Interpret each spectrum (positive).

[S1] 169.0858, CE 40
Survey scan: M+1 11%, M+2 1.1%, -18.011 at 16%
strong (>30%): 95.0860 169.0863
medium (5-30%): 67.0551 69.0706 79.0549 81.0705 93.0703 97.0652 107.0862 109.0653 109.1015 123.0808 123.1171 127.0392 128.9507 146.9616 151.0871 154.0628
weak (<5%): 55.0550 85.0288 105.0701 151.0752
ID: Likely formula C9H12O3 ([M+H]+, ion C9H13O3+). (p = 0.92). It comes off at 4.2 min.
Peak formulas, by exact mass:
  m/z 55.0550 C4H7+ (loss of C5H6O3)
  m/z 67.0551 C5H7+ (loss of C4H6O3)
  m/z 69.0706 C5H9+ (loss of C4H4O3)
  m/z 79.0549 C6H7+ (loss of C3H6O3)
  m/z 81.0705 C6H9+ (loss of C3H4O3)
  m/z 85.0288 C4H5O2+ (loss of C5H8O)
  m/z 93.0703 C7H9+ (loss of C2H4O3)
  m/z 95.0860 C7H11+ (loss of C2H2O3)
  m/z 97.0652 C6H9O+ (loss of C3H4O2)
  m/z 105.0701 C8H9+ (loss of CH2O2 + H2O)
  m/z 107.0862 C8H11+ (loss of CH2O3)
  m/z 109.0653 C7H9O+ (loss of C2H4O2)
  m/z 123.0808 C8H11O+ (loss of CH2O2)
  m/z 127.0392 C6H7O3+ (loss of C3H6)
  m/z 151.0752 C9H11O2+ (loss of H2O)
  m/z 154.0628 C8H10O3+•
  m/z 169.0863 precursor

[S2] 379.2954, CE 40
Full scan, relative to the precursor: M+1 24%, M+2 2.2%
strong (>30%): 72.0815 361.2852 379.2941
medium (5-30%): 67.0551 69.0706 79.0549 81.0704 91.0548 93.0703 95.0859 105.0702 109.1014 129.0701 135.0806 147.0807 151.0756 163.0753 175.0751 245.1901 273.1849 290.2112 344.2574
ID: Unassigned. It comes off at 4.2 min.

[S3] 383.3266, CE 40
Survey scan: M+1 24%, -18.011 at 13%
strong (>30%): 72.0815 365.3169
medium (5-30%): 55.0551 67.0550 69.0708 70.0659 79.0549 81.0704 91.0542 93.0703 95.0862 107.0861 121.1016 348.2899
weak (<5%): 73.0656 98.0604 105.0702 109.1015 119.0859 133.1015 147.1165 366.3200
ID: Likely formula C22H42N2O3 ([M+H]+, ion C22H43N2O3+). (p = 0.99). It comes off at 4.2 min.
Peak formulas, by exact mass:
  m/z 55.0551 C4H7+
  m/z 67.0550 C5H7+
  m/z 69.0708 C5H9+
  m/z 70.0659 C4H8N+
  m/z 72.0815 C4H10N+
  m/z 79.0549 C6H7+
  m/z 81.0704 C6H9+
  m/z 91.0542 C7H7+
  m/z 93.0703 C7H9+
  m/z 95.0862 C7H11+
  m/z 105.0702 C8H9+
  m/z 107.0861 C8H11+
  m/z 109.1015 C8H13+
  m/z 119.0859 C9H11+
  m/z 121.1016 C9H13+
  m/z 348.2899 C22H38NO2+ (loss of H2O + NH3)
  m/z 365.3169 C22H41N2O2+ (loss of H2O)

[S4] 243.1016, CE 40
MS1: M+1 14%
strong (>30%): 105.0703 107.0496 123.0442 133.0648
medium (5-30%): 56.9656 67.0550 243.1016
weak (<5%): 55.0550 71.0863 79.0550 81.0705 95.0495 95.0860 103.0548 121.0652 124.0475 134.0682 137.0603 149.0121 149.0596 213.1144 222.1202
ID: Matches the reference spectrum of Equol. Formula C15H14O3, ion [M+H]+, structure Oc1ccc(C2COc3cc(O)ccc3C2)cc1. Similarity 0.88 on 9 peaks. It comes off at 4.2 min.
Peak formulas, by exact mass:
  m/z 79.0550 C6H7+ (loss of C9H8O3)
  m/z 95.0495 C6H7O+ (*c1ccc(O)cc1)
  m/z 103.0548 C8H7+ (loss of C7H8O3)
  m/z 105.0703 C8H9+ (loss of C7H6O3)
  m/z 107.0496 C7H7O+ hydroxybenzyl
  m/z 121.0652 C8H9O+ (loss of C7H6O2)
  m/z 123.0442 C7H7O2+ (loss of C8H8O)
  m/z 133.0648 C9H9O+ (loss of C6H6O2)
  m/z 137.0603 C8H9O2+ (loss of C7H6O)
  m/z 149.0596 C9H9O2+ (*C1COc2cc(O)ccc2C1)
  m/z 243.1016 precursor

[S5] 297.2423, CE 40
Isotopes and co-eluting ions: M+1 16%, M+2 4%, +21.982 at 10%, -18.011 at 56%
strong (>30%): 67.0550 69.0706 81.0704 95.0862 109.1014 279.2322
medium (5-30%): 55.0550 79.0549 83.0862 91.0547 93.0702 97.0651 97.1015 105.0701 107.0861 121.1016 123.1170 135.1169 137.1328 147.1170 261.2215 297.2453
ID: Ion formula C18H33O3+; adduct and structure open. (p = 1.00). It comes off at 4.3 min.
Peak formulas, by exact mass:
  m/z 55.0550 C4H7+
  m/z 67.0550 C5H7+
  m/z 69.0706 C5H9+
  m/z 79.0549 C6H7+
  m/z 81.0704 C6H9+
  m/z 83.0862 C6H11+
  m/z 91.0547 C7H7+
  m/z 93.0702 C7H9+
  m/z 95.0862 C7H11+
  m/z 97.0651 C6H9O+
  m/z 97.1015 C7H13+
  m/z 105.0701 C8H9+ (loss of C10H24O3)
  m/z 107.0861 C8H11+ (loss of C10H22O3)
  m/z 109.1014 C8H13+ (loss of C10H20O3)
  m/z 121.1016 C9H13+ (loss of C9H20O3)
  m/z 123.1170 C9H15+ (loss of C9H18O3)
  m/z 135.1169 C10H15+ (loss of C8H18O3)
  m/z 137.1328 C10H17+ (loss of C8H16O3)
  m/z 147.1170 C11H15+ (loss of C7H18O3)
  m/z 261.2215 C18H29O+ (loss of 2 H2O)
  m/z 279.2322 C18H31O2+ (loss of H2O)
  m/z 297.2453 precursor

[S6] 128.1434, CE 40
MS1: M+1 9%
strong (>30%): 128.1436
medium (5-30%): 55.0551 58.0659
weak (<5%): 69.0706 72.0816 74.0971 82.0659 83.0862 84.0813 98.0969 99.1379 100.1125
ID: Ion formula C8H18N+; adduct and structure open. (p = 1.00). It comes off at 4.3 min.
Peak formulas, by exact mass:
  m/z 55.0551 C4H7+ (loss of C4H11N)
  m/z 58.0659 C3H8N+ (loss of C5H10)
  m/z 69.0706 C5H9+ (loss of C3H9N)
  m/z 72.0816 C4H10N+ (loss of C4H8)
  m/z 74.0971 C4H12N+ (loss of C4H6)
  m/z 83.0862 C6H11+ (loss of C2H7N)
  m/z 84.0813 C5H10N+ (loss of C3H8)
  m/z 98.0969 C6H12N+ (loss of C2H6)
  m/z 100.1125 C6H14N+ (loss of C2H4)
  m/z 128.1436 precursor

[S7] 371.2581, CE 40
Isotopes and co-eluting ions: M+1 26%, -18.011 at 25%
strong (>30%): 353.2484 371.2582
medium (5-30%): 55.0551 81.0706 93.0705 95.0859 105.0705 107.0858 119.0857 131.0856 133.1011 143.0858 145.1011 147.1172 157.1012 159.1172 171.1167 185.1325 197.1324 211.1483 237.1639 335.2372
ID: Ion formula C24H35O3+; adduct and structure open. May be an in-source fragment. (p = 1.00). It comes off at 4.3 min.
Peak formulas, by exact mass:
  m/z 55.0551 C4H7+
  m/z 81.0706 C6H9+
  m/z 93.0705 C7H9+
  m/z 95.0859 C7H11+
  m/z 105.0705 C8H9+
  m/z 107.0858 C8H11+
  m/z 119.0857 C9H11+
  m/z 131.0856 C10H11+
  m/z 133.1011 C10H13+
  m/z 143.0858 C11H11+
  m/z 145.1011 C11H13+
  m/z 147.1172 C11H15+
  m/z 157.1012 C12H13+
  m/z 159.1172 C12H15+
  m/z 171.1167 C13H15+
  m/z 185.1325 C14H17+ (loss of C10H18O3)
  m/z 197.1324 C15H17+ (loss of C9H18O3)
  m/z 211.1483 C16H19+ (loss of C8H16O3)
  m/z 237.1639 C18H21+ (loss of C6H14O3)
  m/z 335.2372 C24H31O+ (loss of 2 H2O)
  m/z 353.2484 C24H33O2+ (loss of H2O)
  m/z 371.2582 precursor

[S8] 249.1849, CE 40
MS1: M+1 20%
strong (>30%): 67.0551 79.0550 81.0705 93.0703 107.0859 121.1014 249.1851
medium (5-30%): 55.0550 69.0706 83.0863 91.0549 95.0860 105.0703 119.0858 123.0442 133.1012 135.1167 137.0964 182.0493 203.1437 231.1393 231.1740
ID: Ion formula C16H25O2+; adduct and structure open. (p = 1.00). It comes off at 4.4 min.
Peak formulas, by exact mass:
  m/z 55.0550 C4H7+ (loss of C12H18O2)
  m/z 67.0551 C5H7+ (loss of C11H18O2)
  m/z 69.0706 C5H9+ (loss of C11H16O2)
  m/z 79.0550 C6H7+ (loss of C10H18O2)
  m/z 81.0705 C6H9+ (loss of C10H16O2)
  m/z 83.0863 C6H11+ (loss of C10H14O2)
  m/z 91.0549 C7H7+ (loss of C9H18O2)
  m/z 93.0703 C7H9+ (loss of C9H16O2)
  m/z 95.0860 C7H11+ (loss of C9H14O2)
  m/z 105.0703 C8H9+ (loss of C8H16O2)
  m/z 107.0859 C8H11+ (loss of C8H14O2)
  m/z 119.0858 C9H11+ (loss of C7H14O2)
  m/z 121.1014 C9H13+ (loss of C7H12O2)
  m/z 123.0442 C7H7O2+ (loss of C9H18)
  m/z 133.1012 C10H13+ (loss of C6H12O2)
  m/z 135.1167 C10H15+ (loss of C6H10O2)
  m/z 137.0964 C9H13O+ (loss of C7H12O)
  m/z 203.1437 C14H19O+ (loss of C2H6O)
  m/z 249.1851 precursor

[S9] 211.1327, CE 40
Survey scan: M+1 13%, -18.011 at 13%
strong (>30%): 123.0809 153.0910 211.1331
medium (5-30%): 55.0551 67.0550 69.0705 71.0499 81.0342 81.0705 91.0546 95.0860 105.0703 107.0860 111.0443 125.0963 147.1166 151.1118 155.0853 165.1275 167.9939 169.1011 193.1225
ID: Ion formula C12H19O3+; adduct and structure open. (p = 1.00). It comes off at 4.5 min.
Peak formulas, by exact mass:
  m/z 55.0551 C4H7+ (loss of C8H12O3)
  m/z 67.0550 C5H7+ (loss of C7H12O3)
  m/z 69.0705 C5H9+ (loss of C7H10O3)
  m/z 71.0499 C4H7O+ (loss of C8H12O2)
  m/z 81.0342 C5H5O+ (loss of C7H14O2)
  m/z 81.0705 C6H9+ (loss of C6H10O3)
  m/z 91.0546 C7H7+ (loss of C5H12O3)
  m/z 95.0860 C7H11+ (loss of C5H8O3)
  m/z 105.0703 C8H9+ (loss of C4H10O3)
  m/z 107.0860 C8H11+ (loss of C4H8O3)
  m/z 111.0443 C6H7O2+ (loss of C6H12O)
  m/z 123.0809 C8H11O+ (loss of C4H8O2)
  m/z 125.0963 C8H13O+ (loss of C4H6O2)
  m/z 147.1166 C11H15+ (loss of CH2O2 + H2O)
  m/z 151.1118 C10H15O+ (loss of C2H4O2)
  m/z 153.0910 C9H13O2+ (loss of C3H6O)
  m/z 165.1275 C11H17O+ (loss of CH2O2)
  m/z 193.1225 C12H17O2+ (loss of H2O)
  m/z 211.1331 precursor

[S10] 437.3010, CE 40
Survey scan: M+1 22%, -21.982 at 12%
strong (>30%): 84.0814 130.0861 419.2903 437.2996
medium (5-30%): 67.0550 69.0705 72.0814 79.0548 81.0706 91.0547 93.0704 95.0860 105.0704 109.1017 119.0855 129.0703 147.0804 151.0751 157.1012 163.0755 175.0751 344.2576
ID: No annotation. It comes off at 4.5 min.

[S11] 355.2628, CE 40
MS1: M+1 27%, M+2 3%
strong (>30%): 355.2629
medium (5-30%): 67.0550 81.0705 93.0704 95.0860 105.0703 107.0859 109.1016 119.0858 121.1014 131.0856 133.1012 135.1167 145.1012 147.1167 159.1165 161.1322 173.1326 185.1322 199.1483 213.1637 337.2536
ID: Ion formula C24H35O2+; adduct and structure open. May be an in-source fragment. (p = 1.00). It comes off at 4.5 min.
Peak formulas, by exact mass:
  m/z 67.0550 C5H7+
  m/z 81.0705 C6H9+
  m/z 93.0704 C7H9+
  m/z 95.0860 C7H11+
  m/z 105.0703 C8H9+
  m/z 107.0859 C8H11+
  m/z 109.1016 C8H13+
  m/z 119.0858 C9H11+
  m/z 121.1014 C9H13+
  m/z 131.0856 C10H11+
  m/z 133.1012 C10H13+
  m/z 135.1167 C10H15+
  m/z 145.1012 C11H13+
  m/z 147.1167 C11H15+
  m/z 159.1165 C12H15+ (loss of C12H20O2)
  m/z 161.1322 C12H17+ (loss of C12H18O2)
  m/z 173.1326 C13H17+ (loss of C11H18O2)
  m/z 185.1322 C14H17+ (loss of C10H18O2)
  m/z 199.1483 C15H19+ (loss of C9H16O2)
  m/z 213.1637 C16H21+ (loss of C8H14O2)
  m/z 337.2536 C24H33O+ (loss of H2O)
  m/z 355.2629 precursor

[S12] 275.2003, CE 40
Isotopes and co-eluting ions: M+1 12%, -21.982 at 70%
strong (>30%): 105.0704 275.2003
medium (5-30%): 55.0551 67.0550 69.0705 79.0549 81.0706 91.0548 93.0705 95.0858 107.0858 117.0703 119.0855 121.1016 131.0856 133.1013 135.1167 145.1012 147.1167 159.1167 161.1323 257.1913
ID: Ion formula C18H27O2+; adduct and structure open. (p = 1.00). It comes off at 4.5 min.
Peak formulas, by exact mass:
  m/z 55.0551 C4H7+
  m/z 67.0550 C5H7+
  m/z 69.0705 C5H9+
  m/z 79.0549 C6H7+ (loss of C12H20O2)
  m/z 81.0706 C6H9+ (loss of C12H18O2)
  m/z 91.0548 C7H7+ (loss of C11H20O2)
  m/z 93.0705 C7H9+ (loss of C11H18O2)
  m/z 95.0858 C7H11+ (loss of C11H16O2)
  m/z 105.0704 C8H9+ (loss of C10H18O2)
  m/z 107.0858 C8H11+ (loss of C10H16O2)
  m/z 117.0703 C9H9+ (loss of C9H18O2)
  m/z 119.0855 C9H11+ (loss of C9H16O2)
  m/z 121.1016 C9H13+ (loss of C9H14O2)
  m/z 131.0856 C10H11+ (loss of C8H16O2)
  m/z 133.1013 C10H13+ (loss of C8H14O2)
  m/z 135.1167 C10H15+ (loss of C8H12O2)
  m/z 145.1012 C11H13+ (loss of C7H14O2)
  m/z 147.1167 C11H15+ (loss of C7H12O2)
  m/z 159.1167 C12H15+ (loss of C6H12O2)
  m/z 161.1323 C12H17+ (loss of C6H10O2)
  m/z 257.1913 C18H25O+ (loss of H2O)
  m/z 275.2003 precursor

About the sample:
Species: Mus musculus
Mass spectrometer: ABI Sciex 5600 TripleTOF
Preparation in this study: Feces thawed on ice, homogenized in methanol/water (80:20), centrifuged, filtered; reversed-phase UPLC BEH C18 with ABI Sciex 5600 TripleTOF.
Material: Feces
Treatment: ovariectomy plus saline injection
This injection: sample source: feces
Dataset: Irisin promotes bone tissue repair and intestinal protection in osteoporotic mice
